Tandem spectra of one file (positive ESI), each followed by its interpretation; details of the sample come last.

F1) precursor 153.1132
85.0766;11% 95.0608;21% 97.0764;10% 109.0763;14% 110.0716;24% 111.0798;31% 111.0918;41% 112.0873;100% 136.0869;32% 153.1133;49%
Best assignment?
Ion formula C7H13N4+; adduct and structure open. Confidence 1.00. Elutes at 403 s.

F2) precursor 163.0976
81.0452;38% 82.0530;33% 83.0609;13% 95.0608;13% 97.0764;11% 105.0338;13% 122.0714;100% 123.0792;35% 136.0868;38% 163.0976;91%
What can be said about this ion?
Ion formula C8H11N4+; adduct and structure open. Confidence 1.00. Elutes at 404 s.

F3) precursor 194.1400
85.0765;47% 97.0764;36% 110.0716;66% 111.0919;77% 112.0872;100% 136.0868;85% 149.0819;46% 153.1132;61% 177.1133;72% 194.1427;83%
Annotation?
Unassigned. Elutes at 405 s.

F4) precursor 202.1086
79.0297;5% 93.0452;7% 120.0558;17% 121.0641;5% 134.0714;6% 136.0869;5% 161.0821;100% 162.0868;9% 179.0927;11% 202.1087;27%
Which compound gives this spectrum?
Ion formula C10H12N5+; adduct and structure open. Confidence 0.99. Elutes at 407 s.

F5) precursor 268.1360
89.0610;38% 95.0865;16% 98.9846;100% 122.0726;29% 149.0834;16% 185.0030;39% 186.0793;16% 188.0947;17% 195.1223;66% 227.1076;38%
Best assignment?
No annotation. Elutes at 408 s.

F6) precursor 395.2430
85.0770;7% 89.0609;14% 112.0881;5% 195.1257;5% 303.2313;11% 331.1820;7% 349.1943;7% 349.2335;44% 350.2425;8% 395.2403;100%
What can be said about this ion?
Unknown. Elutes at 410 s.

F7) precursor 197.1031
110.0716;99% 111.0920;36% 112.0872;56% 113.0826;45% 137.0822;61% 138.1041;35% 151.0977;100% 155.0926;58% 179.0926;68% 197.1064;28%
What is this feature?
Ion C8H13N4O2+, likely [M+H]+ of C8H12N4O2; structure open. Confidence 0.84. Elutes at 416 s.
Structure candidates for C8H12N4O2 [M+H]+, most likely first: 2-acetamido-3-(1H-imidazol-5-yl)propanamide, CC(=O)NC(Cc1cnc[nH]1)C(N)=O: 0.09; N-acetyl-2-amino-3-(1H-imidazol-5-yl)propanamide, CC(=O)NC(=O)C(N)Cc1cnc[nH]1: 0.06; CC(=N)NC(Cc1cnc[nH]1)C(=O)O (in silico): 0.03; other: 0.82

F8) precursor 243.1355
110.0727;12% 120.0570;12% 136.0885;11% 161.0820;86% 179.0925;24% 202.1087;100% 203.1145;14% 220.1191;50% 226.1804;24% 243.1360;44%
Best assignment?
Ion formula C12H15N6+; adduct and structure open. This ion alone may not settle the call. Confidence 0.97. Elutes at 418 s.

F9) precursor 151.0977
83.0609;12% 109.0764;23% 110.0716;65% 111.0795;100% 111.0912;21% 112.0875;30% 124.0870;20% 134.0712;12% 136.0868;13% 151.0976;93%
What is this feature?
Ion formula C7H11N4+; adduct and structure open. May be an in-source fragment. Confidence 0.99. Elutes at 418 s.

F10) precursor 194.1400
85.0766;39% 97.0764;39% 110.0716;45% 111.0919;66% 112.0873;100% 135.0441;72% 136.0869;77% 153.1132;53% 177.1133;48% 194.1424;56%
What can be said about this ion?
Ion formula C9H16N5+; adduct and structure open. Confidence 0.99. Elutes at 423 s.

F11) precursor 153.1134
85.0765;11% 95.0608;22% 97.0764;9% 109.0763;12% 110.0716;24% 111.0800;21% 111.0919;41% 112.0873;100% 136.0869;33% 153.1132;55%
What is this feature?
Ion formula C7H13N4+; adduct and structure open. Confidence 1.00. Elutes at 424 s.

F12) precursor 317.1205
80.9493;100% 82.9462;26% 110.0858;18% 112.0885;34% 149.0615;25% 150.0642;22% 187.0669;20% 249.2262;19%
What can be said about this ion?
Unknown. Elutes at 426 s.

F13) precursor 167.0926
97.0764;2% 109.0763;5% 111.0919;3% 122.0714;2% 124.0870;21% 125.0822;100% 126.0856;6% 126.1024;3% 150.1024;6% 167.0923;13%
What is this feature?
Fragment formulas: 125.0822 C5H9N4+, 124.0870 C6H10N3+, 109.0763 C6H9N2+. Ion C7H11N4O+, likely [M+H]+ of C7H10N4O; structure open. Likely class: Organonitrogen compounds. Confidence 0.95. Elutes at 429 s.
Structure candidates for C7H10N4O [M+H]+, most likely first: CC(=O)Nc1nc(C)nc(C)n1 (in silico): 0.06; CC(=O)Nc1nnc(C)c(C)n1 (in silico): 0.05; N-[6-(methylamino)pyrimidin-4-yl]acetamide, CNc1cc(NC(C)=O)ncn1: 0.04; other: 0.85

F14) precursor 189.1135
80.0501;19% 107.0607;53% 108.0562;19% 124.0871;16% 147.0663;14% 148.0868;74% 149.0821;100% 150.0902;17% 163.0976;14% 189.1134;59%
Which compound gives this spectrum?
Best ion formula, uncertain: C10H13N4+. Confidence 0.88. Elutes at 434 s.

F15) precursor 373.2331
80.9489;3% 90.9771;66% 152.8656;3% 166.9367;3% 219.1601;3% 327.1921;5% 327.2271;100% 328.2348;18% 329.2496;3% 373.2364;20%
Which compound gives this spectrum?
Unassigned. Elutes at 437 s.

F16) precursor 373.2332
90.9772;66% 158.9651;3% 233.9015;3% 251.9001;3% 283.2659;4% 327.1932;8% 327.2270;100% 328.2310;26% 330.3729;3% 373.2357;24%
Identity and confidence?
No confident match or formula. Elutes at 442 s.

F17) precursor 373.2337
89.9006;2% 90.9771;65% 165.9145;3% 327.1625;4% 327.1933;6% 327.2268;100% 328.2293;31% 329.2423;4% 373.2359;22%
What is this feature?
Not annotated. Elutes at 448 s.

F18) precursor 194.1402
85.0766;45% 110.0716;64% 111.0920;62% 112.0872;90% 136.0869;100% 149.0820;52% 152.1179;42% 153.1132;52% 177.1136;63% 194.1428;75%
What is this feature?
No confident match or formula. Elutes at 450 s.

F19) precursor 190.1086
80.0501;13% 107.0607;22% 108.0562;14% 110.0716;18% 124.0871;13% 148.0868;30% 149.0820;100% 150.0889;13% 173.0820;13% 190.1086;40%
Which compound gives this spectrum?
Fragment formulas: 149.0820 C7H9N4+, 148.0868 C8H10N3+. Ion formula C9H12N5+; adduct and structure open. Confidence 0.97. Elutes at 451 s.

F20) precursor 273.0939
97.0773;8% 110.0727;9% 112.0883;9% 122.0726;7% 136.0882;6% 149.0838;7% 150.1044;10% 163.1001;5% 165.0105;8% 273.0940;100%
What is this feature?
No annotation. Elutes at 452 s.

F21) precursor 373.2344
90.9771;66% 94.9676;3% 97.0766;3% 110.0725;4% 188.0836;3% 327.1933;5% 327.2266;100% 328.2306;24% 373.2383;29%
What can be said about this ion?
No confident match or formula. Elutes at 454 s.

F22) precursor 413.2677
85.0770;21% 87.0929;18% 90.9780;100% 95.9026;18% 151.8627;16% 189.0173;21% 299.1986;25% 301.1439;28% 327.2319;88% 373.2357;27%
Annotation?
Unassigned. Elutes at 457 s.

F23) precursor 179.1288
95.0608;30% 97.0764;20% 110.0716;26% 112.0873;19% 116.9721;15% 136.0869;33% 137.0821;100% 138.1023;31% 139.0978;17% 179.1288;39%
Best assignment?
Ion formula C9H15N4+; adduct and structure open. Confidence 0.99. Elutes at 460 s.

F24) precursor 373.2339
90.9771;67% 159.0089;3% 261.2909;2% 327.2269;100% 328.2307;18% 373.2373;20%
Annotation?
Not annotated. Elutes at 460 s.

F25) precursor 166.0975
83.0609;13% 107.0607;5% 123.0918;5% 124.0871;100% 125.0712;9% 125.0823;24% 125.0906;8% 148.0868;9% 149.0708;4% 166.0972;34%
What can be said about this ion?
Ion formula C8H12N3O+; adduct and structure open. Confidence 0.99. Elutes at 465 s.

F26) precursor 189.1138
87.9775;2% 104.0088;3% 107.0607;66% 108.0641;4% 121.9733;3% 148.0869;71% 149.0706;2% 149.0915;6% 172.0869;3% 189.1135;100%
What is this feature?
Ion formula C10H13N4+; adduct and structure open. Confidence 0.99. Elutes at 465 s.

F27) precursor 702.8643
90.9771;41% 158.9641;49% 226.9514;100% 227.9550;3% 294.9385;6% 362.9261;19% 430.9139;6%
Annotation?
No confident match or formula. Elutes at 466 s.

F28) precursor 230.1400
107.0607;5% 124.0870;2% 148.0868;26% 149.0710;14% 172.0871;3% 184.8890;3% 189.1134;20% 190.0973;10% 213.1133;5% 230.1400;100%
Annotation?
Main product ions: 189.1134 C10H13N4+, 148.0868 C8H10N3+, 107.0607 C6H7N2+. Ion formula C12H16N5+; adduct and structure open. Confidence 0.94. Elutes at 467 s.

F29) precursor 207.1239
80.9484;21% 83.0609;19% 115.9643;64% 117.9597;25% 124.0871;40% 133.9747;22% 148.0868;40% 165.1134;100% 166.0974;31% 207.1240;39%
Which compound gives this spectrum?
Assigned ions: 166.0974 C8H12N3O+, 165.1134 C8H13N4+, 148.0868 C8H10N3+, 124.0871 C6H10N3+, 83.0609 C4H7N2+. Ion formula C10H15N4O+; adduct and structure open. Confidence 0.95. Elutes at 467 s.

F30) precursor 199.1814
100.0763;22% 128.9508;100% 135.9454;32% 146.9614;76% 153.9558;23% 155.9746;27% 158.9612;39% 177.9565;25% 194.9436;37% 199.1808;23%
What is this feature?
No confident match or formula. Elutes at 510 s.

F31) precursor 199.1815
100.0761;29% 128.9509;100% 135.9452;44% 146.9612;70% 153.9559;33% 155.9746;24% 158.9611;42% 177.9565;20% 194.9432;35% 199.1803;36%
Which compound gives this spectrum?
No confident match or formula. Elutes at 518 s.

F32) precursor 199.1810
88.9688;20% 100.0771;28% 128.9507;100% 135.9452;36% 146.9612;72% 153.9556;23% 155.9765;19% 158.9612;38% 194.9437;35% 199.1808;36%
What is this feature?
No confident match or formula. Elutes at 530 s.

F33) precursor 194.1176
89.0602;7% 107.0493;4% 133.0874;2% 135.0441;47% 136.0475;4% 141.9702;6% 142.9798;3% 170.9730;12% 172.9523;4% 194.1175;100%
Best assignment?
Fragment formulas: 135.0441 C8H7O2+, 107.0493 C7H7O+. Ion formula C11H16NO2+; adduct and structure open. Confidence 0.90. Elutes at 539 s.

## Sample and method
Listed for the study as a whole: Homo sapiens, environmental samples
Mass spectrometer: Orbitrap (Q-Exactive)
Study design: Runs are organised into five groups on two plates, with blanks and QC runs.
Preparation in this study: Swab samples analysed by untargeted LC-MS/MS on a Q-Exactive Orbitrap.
Run details: material: swab
